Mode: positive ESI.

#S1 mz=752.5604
121.101 6.2 = C9H13+
131.086 5.6 = C10H11+
146.979 5.6
184.074 100.0
185.074 7.0
186.075 6.2
203.179 8.1 = C15H23+
294.319 10.1
307.300 12.7 = C21H39O+
330.280 6.3 = C22H36NO+
361.274 100.0 = C23H37O3+
362.279 26.1
392.293 25.8
466.324 7.3
570.525 18.0 = C38H68NO2+
571.530 5.9
577.521 6.9
611.537 12.5 = C41H71O3+
612.531 6.8
613.558 11.1 = C41H73O3+
694.516 25.3 = C40H73NO6P+ loss of C3H6O
695.505 8.5
What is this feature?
The ion is C43H79NO7P+. (p = 0.98). Eluted at 8.9 min.

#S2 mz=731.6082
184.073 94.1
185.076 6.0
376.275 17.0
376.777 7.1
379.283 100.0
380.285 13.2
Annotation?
Lipid: SM 36:1;O2 (C41H83N2O6P, [M+H]+). Eluted at 8.6 min.

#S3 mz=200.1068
106.064 22.3 = C7H8N+ loss of C6H6O
107.072 13.3 = C7H9N+•
108.044 17.9 = C6H6NO+ loss of C7H8
109.052 100.0 = C6H7NO+•
110.054 5.6
176.978 8.8
185.084 7.9
198.090 4.9
200.106 27.3 = C13H14NO+ precursor
Identity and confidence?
C13H14NO+; most likely C13H13NO as [M+H]+. No structure assigned. (p = 0.98). Eluted at 5.6 min.

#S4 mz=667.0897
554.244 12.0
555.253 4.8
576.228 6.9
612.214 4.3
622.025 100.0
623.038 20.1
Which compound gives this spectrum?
Not annotated. Eluted at 4.9 min.

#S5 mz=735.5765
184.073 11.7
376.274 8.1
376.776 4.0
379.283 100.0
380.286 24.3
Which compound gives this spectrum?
The ion is C42H80NaO8+. (p = 0.95). Eluted at 8.6 min.

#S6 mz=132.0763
69.045 5.2 = C3H5N2+ loss of CH5NO2
72.053 7.8
87.056 13.7 = C3H7N2O+ loss of CH3NO
87.079 30.1
90.055 97.3 = C3H8NO2+ loss of CH2N2
114.067 8.2
132.076 100.0 = C4H10N3O2+ precursor
Annotation?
[M+H]+ of Creatine (C4H9N3O2); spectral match. CN(CC(=O)O)C(=N)N. Eluted at 0.3 min.

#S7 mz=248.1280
79.054 9.8 = C6H7+
91.055 8.3 = C7H7+
103.053 12.9
107.049 6.8 = C7H7O+
110.060 34.3 = C6H8NO+
120.081 14.6 = C8H10N+
128.062 15.7 = C10H8+•
129.065 5.1
131.054 5.7
142.047 8.2
143.087 19.6
144.082 15.1
159.104 5.2
160.087 5.0
160.112 100.0 = C11H14N+ loss of C3H4O3
161.114 9.5
184.111 37.8 = C13H14N+ loss of CH2O2 + H2O
185.116 14.1
188.107 5.2 = C12H14NO+ loss of C2H4O2
202.122 50.0 = C13H16NO+ loss of CH2O2
203.130 12.3 = C13H17NO+•
206.118 18.5 = C12H16NO2+ loss of C2H2O
What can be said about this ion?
C14H18NO3+; most likely C14H17NO3 as [M+H]+. No structure assigned. (p = 0.96). Eluted at 4.8 min.
Possible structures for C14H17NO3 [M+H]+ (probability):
2-(4-oxopent-2-en-2-ylamino)-3-phenylpropanoic acid, CC(=O)C=C(C)NC(Cc1ccccc1)C(=O)O: 0.45
not listed: 0.55

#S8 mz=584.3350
104.106 22.6 = C5H14NO+
125.001 4.1
184.074 100.0
185.076 5.6
258.107 4.7
566.325 28.4 = C30H49NO7P+ loss of H2O
567.325 10.8
What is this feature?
C30H51NO8P+; most likely C30H50NO8P as [M+H]+. No structure assigned. Class: Glycerophospholipids. (p = 0.95). Eluted at 5.8 min.

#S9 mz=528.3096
93.069 5.8 = C7H9+
105.071 5.6 = C8H9+
107.087 4.9
117.069 4.3 = C9H9+
131.085 10.2 = C10H11+
133.102 5.3
145.103 6.9
147.118 4.9
155.009 5.1 = C3H8O5P+
171.116 4.3 = C13H15+
173.021 6.2 = C3H10O6P+
184.076 5.1
203.179 4.6 = C15H23+
216.066 8.5 = C12H10NO3+
313.258 4.8
340.292 6.1
356.296 22.9 = C24H38NO+
357.296 6.9
387.290 100.0 = C25H39O3+
388.292 25.4
389.300 6.8
What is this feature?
The ion is C27H47NO7P+. (p = 1.00). Eluted at 7.1 min.

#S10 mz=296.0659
86.097 17.1 = C5H12N+
104.106 100.0 = C5H14NO+ choline
105.108 4.4
170.035 7.0
212.851 6.5
236.992 32.6 = C5H11KO6P+ loss of C3H9N
296.064 18.3 = C8H20KNO6P+ precursor
Annotation?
C8H20NO6P, seen as [M+K]+; assigned to Glycero-3-phosphocholine, C[N+](C)(C)CCOP(=O)([O-])OCC(O)CO. (p = 0.95). Eluted at 0.2 min.
Possible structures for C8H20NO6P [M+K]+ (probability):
Glycero-3-phosphocholine, C[N+](C)(C)CCOP(=O)([O-])OCC(O)CO: 0.95
not listed: 0.05

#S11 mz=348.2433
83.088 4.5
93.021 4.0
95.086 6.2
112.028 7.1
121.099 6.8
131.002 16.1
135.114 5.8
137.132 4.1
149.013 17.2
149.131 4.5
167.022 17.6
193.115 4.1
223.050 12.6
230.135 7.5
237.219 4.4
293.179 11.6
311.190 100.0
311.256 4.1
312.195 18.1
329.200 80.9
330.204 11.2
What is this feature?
No confident match or formula. Eluted at 7.9 min.

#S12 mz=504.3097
93.070 5.8 = C7H9+
104.107 5.4
109.101 6.1 = C8H13+
135.117 4.1 = C10H15+
163.149 4.2
173.024 6.1
184.075 4.5
195.002 4.8
216.063 7.8 = C5H15NO6P+
289.249 6.0
313.273 4.2 = C19H37O3+
332.298 19.3
333.299 8.4 = C19H41O4+
363.291 100.0 = C23H39O3+
364.293 25.9
Annotation?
[M+H]+ of LPE 20:3, C25H46NO7P (rule-based lipid annotation). Eluted at 7.0 min.

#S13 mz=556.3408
86.097 5.6 = C5H12N+
104.106 19.1 = C5H14NO+
155.011 4.2
184.073 100.0
185.076 7.4
337.275 8.2
556.341 20.7 = C29H51NO7P+ precursor
Which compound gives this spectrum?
Level 3: LPC 21:5 | C29H50NO7P | [M+H]+. Eluted at 6.8 min.

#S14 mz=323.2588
81.070 10.4 = C6H9+
93.069 10.6 = C7H9+
95.084 6.8
97.064 7.8 = C6H9O+
107.086 11.5 = C8H11+
109.066 6.3
119.083 5.0
121.101 13.5 = C9H13+
123.081 5.8 = C8H11O+
123.115 12.7
135.115 21.7
137.098 6.9
137.134 6.5
139.111 26.2 = C9H15O+
147.119 7.4
149.132 15.4 = C11H17+
151.109 14.4
153.128 10.4 = C10H17O+
165.126 7.3 = C11H17O+
305.249 46.8 = C20H33O2+ loss of H2O
306.252 10.1
323.257 100.0 = C20H35O3+ precursor
Best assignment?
C20H35O3+; most likely C20H34O3 as [M+H]+. No structure assigned. (p = 0.96). Eluted at 8.7 min.
Possible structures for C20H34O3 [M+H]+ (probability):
CCCc1oc(CCCCCCCCCCC(=O)O)c(C)c1C: 0.47
CC1=C(CCC(C)CCCC(C)CC(=O)O)C(C)(C)CCC1=O: 0.04
not listed: 0.49

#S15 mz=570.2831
91.054 5.6 = C7H7+
93.070 6.9 = C7H9+
105.069 5.6 = C8H9+
107.085 4.7 = C8H11+
119.085 7.6 = C9H11+
131.085 8.4 = C10H11+
133.101 7.3 = C10H13+
143.085 4.1 = C11H11+
145.101 10.4 = C11H13+
147.116 4.8 = C11H15+
173.021 5.7 = C3H10O6P+
385.275 100.0 = C25H37O3+
386.280 27.4
387.281 4.9
398.273 4.1
477.172 5.5
Best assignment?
Tentative: LPS 22:6 (C28H44NO9P, [M+H]+). Eluted at 6.6 min.

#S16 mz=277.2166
79.055 27.8 = C6H7+
81.070 29.8 = C6H9+
91.054 24.7 = C7H7+
93.070 56.2 = C7H9+
95.086 36.1 = C7H11+
105.070 38.1 = C8H9+
107.085 61.9 = C8H11+
109.100 29.7 = C8H13+
119.085 32.0 = C9H11+
121.101 100.0 = C9H13+
131.086 15.1
133.100 42.7
135.116 84.1 = C10H15+
143.086 12.7 = C11H11+
145.103 22.1
147.117 55.5 = C11H15+
149.132 43.0 = C11H17+
161.133 21.1
163.149 26.8
175.148 16.1 = C13H19+
221.151 13.4
277.216 51.1 = C18H29O2+ precursor
Identity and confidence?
The ion is C18H29O2+. (p = 1.00). Eluted at 7.9 min.

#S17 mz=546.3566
104.107 20.8 = C5H14NO+
124.999 5.1 = C2H6O4P+
184.073 100.0
185.077 6.7
528.346 5.3 = C28H51NO6P+ loss of H2O
546.357 29.4 = C28H53NO7P+ precursor
Identity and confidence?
[M+H]+ of LPC 20:3, C28H52NO7P (rule-based lipid annotation). Eluted at 7.0 min.

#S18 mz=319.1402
80.051 15.1
95.060 6.0 = C5H7N2+
96.068 23.7
108.045 5.5 = C6H6NO+
109.050 6.6 = C3H9O4+
109.075 98.7 = C6H9N2+
110.078 6.0
122.059 46.2 = C7H8NO+
123.065 6.6
124.083 9.6
126.102 30.5 = C6H12N3+
153.064 38.6
170.091 53.3 = C7H12N3O2+
178.091 4.9
180.112 9.5 = C9H14N3O+
224.103 12.4 = C10H14N3O3+ loss of C5H5NO
247.156 48.1 = C13H19N4O+ loss of C2O3
248.157 6.5
258.143 4.9
275.150 5.5 = C14H19N4O2+ loss of CO2
291.145 48.7 = C14H19N4O3+ loss of CO
319.140 100.0 = C15H19N4O4+ precursor
Identity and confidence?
C15H19N4O4+; most likely C15H18N4O4 as [M+H]+. No structure assigned. Class: Carboxylic acids and derivatives. (p = 0.92). Eluted at 0.8 min.
Possible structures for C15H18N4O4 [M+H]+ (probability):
Cn1cncc1CC(NC(=O)CCn1cccc1C=O)C(=O)O (in silico): 0.23
not listed: 0.77

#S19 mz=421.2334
141.087 3.9
146.981 33.8 = C2H5NaO4P+
203.045 4.3 = C6H13NaO4P+
221.054 30.8 = C6H15NaO5P+
321.144 62.7 = C12H27NaO6P+
322.147 10.5
419.185 36.3
421.233 100.0 = C18H39NaO7P+ precursor
Best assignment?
C18H39NaO7P+; most likely C18H39O7P as [M+Na]+. No structure assigned. (p = 0.97). Eluted at 7.3 min.
Possible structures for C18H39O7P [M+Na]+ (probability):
Tri(butoxyethyl)phosphate, CCCCOCCOP(=O)(OCCOCCCC)OCCOCCCC: 0.17
not listed: 0.83

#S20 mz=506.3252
86.097 11.9 = C5H12N+
104.107 89.0 = C5H14NO+
105.112 5.5
125.000 33.4 = C2H6O4P+
155.012 5.0
181.025 4.2 = C5H10O5P+
184.074 100.0
185.075 5.5
334.310 9.0 = C22H40NO+
339.291 43.4
365.305 27.9 = C23H41O3+
366.309 7.3
What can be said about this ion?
The ion is C25H49NO7P+. (p = 0.99). Eluted at 7.3 min.

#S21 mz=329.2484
91.054 38.9 = C7H7+
93.070 37.9 = C7H9+
95.086 26.5 = C7H11+
105.070 58.7 = C8H9+
107.086 43.2 = C8H11+
117.069 38.1 = C9H9+
119.085 66.8 = C9H11+
121.101 41.8 = C9H13+
131.085 85.8 = C10H11+
133.101 75.7 = C10H13+
135.116 32.9 = C10H15+
143.085 27.6 = C11H11+
145.101 75.5 = C11H13+
147.117 56.9 = C11H15+
159.117 42.8 = C12H15+
161.133 44.6 = C12H17+
171.118 31.5 = C13H15+
173.133 44.2 = C13H17+
175.149 37.0 = C13H19+
187.148 33.4 = C14H19+
201.164 28.9 = C15H21+
329.247 100.0 = C22H33O2+ precursor
Identity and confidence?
The ion is C22H33O2+. (p = 1.00). Eluted at 8.5 min.

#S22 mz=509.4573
81.070 7.5 = C6H9+
97.100 21.1 = C7H13+
107.086 12.1 = C8H11+
109.102 8.5 = C8H13+
121.101 21.0 = C9H13+
125.096 11.1 = C8H13O+
135.117 22.8 = C10H15+
137.131 15.0
139.111 16.0 = C9H15O+
149.132 23.4 = C11H17+
153.130 12.6
157.121 7.7
163.148 16.1 = C12H19+
164.152 8.1
167.145 8.8
177.163 7.4 = C13H21+
219.212 39.9
220.216 21.2
237.222 100.0 = C16H29O+
238.222 17.4
255.233 28.4
473.439 10.6
What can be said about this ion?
The ion is C32H61O4+. (p = 1.00). Eluted at 8.4 min.

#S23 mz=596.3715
104.107 22.4 = C5H14NO+
125.000 5.7 = C2H6O4P+
184.073 100.0
185.077 5.9
578.363 5.0
596.372 29.6 = C32H55NO7P+ precursor
Annotation?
[M+H]+ of LPC 24:6, C32H54NO7P (rule-based lipid annotation). Eluted at 7.2 min.

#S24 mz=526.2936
91.054 7.4 = C7H7+
93.070 7.2 = C7H9+
98.984 6.9 = H4O4P+
105.069 9.0 = C8H9+
107.085 6.5 = C8H11+
117.069 6.3 = C9H9+
119.085 9.7 = C9H11+
129.070 5.3 = C10H9+
131.085 12.2 = C10H11+
133.101 8.2 = C10H13+
143.085 5.6 = C11H11+
145.101 9.8 = C11H13+
147.117 5.0 = C11H15+
157.101 5.5 = C12H13+
159.116 6.2 = C12H15+
171.117 5.1 = C13H15+
173.020 5.9 = C3H10O6P+
216.064 6.8 = C5H15NO6P+
354.279 25.4 = C24H36NO+
355.283 7.4
385.274 100.0 = C25H37O3+
386.278 28.7
Annotation?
Lipid: LPE 22:6 (C27H44NO7P, [M+H]+). Eluted at 6.8 min.

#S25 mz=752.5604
121.100 7.6 = C9H13+
131.083 4.5
133.102 5.6 = C10H13+
161.133 9.0 = C12H17+
184.073 100.0
203.182 8.8
269.225 9.2 = C20H29+
294.315 7.0 = C20H40N+
307.298 17.5 = C21H39O+
330.278 6.6 = C22H36NO+
361.273 95.3 = C23H37O3+
362.278 34.0
363.283 7.2
392.292 21.1
393.298 6.3
419.217 5.8 = C20H36O7P+
570.519 5.8
577.522 6.2
611.542 20.1 = C41H71O3+
612.539 7.3
613.553 5.3 = C41H73O3+
694.512 7.6 = C40H73NO6P+ loss of C3H6O
Which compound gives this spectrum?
The ion is C43H79NO7P+. (p = 0.99). Eluted at 8.4 min.

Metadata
Source given for the study: food metagenome
MS platform: maXis
Study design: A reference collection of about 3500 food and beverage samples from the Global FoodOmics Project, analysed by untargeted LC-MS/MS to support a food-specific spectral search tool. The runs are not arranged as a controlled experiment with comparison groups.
This injection: extract: ethanol; method: C18 RP-UHPLC, Bruker maXis Impact Q-TOF, positive mode LC-MS/MS; material: food and beverage
Dataset: Global Foodomics dataset 3500
Accession: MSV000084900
